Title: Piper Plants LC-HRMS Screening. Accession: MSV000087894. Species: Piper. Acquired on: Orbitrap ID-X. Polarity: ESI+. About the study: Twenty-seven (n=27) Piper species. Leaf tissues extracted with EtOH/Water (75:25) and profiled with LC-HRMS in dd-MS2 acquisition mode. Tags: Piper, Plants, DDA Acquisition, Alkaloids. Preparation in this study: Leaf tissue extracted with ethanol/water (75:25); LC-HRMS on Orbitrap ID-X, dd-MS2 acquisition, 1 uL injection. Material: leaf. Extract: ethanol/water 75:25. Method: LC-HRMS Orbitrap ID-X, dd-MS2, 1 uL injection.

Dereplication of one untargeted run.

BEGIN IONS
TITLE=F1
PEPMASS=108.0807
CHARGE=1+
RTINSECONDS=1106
65.0384 12 C5H5+
67.0540 19 C5H7+
79.0540 1 C6H7+
80.0492 2 C5H6N+
81.0697 1 C6H9+
92.0493 3 C6H6N+
93.0571 6 C6H7N+•
108.0805 100 precursor
END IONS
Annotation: The ion is C7H10N+.

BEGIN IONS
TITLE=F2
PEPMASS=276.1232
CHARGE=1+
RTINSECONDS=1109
59.9300 6
70.0648 13 C4H8N+
84.9594 9
98.0598 32 C5H8NO+
147.0439 7 C9H7O2+
162.0311 7
175.0390 13 C10H7O3+
190.0260 53 C10H6O4+•
205.0497 100 C11H9O4+
END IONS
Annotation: C15H18NO4+; most likely C15H17NO4 as [M+H]+. No structure assigned.
Structure candidates for C15H17NO4 [M+H]+, most likely first: COc1cc2c(cc1C=CC(=O)N1CCCC1)OCO2 (49%) | COc1cc(C=CC(=O)N2CCCC2)cc2c1OCO2 (5%) | not listed (46%)

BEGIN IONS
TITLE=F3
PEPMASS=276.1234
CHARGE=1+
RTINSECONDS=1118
70.0649 14 C4H8N+
72.9369 5
98.0598 34 C5H8NO+
119.0490 5 C8H7O+
147.0438 7 C9H7O2+
162.0310 8
162.8774 18
175.0388 13 C10H7O3+
180.8880 65
190.0258 53 C10H6O4+•
190.8722 20
205.0494 100 C11H9O4+
208.8829 72
226.8935 23
END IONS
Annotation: C15H18NO4+; most likely C15H17NO4 as [M+H]+. No structure assigned.
Structure candidates for C15H17NO4 [M+H]+, most likely first: COc1cc2c(cc1C=CC(=O)N1CCCC1)OCO2 (20%) | COc1cc(C=CC(=O)N2CCCC2)cc2c1OCO2 (5%) | not listed (75%)

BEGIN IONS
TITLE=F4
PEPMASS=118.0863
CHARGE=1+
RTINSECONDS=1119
58.0653 100 C3H8N+
59.0731 62
59.9304 4
76.9332 9
94.9439 4
118.0868 30 precursor
END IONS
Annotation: The ion is C5H12NO2+.

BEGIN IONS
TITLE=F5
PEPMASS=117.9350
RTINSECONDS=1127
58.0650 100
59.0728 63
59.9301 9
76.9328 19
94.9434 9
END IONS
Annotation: Unknown.

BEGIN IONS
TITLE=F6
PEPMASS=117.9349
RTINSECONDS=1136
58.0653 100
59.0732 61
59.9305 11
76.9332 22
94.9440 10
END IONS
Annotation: No annotation.

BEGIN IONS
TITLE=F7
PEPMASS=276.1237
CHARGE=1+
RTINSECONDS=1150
70.0650 11 C4H8N+
98.0599 33 C5H8NO+
147.0440 7 C9H7O2+
162.0311 8
175.0390 14 C10H7O3+
180.8881 15
190.0259 51 C10H6O4+•
205.0495 100 C11H9O4+
208.8830 9
226.8936 14
END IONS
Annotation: C15H18NO4+; most likely C15H17NO4 as [M+H]+. No structure assigned.
Structure candidates for C15H17NO4 [M+H]+, most likely first: COc1cc2c(cc1C=CC(=O)N1CCCC1)OCO2 (49%) | COc1cc(C=CC(=O)N2CCCC2)cc2c1OCO2 (5%) | not listed (46%)

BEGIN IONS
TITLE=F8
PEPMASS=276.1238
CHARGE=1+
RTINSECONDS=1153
70.0650 12 C4H8N+
98.0600 33 C5H8NO+
119.0492 4 C8H7O+
147.0441 7 C9H7O2+
162.0311 8
175.0392 15 C10H7O3+
180.8883 13
190.0260 48 C10H6O4+•
205.0496 100 C11H9O4+
208.8831 9
226.8937 13
END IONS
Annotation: C15H18NO4+; most likely C15H17NO4 as [M+H]+. No structure assigned.
Structure candidates for C15H17NO4 [M+H]+, most likely first: COc1cc2c(cc1C=CC(=O)N1CCCC1)OCO2 (49%) | COc1cc(C=CC(=O)N2CCCC2)cc2c1OCO2 (5%) | not listed (46%)
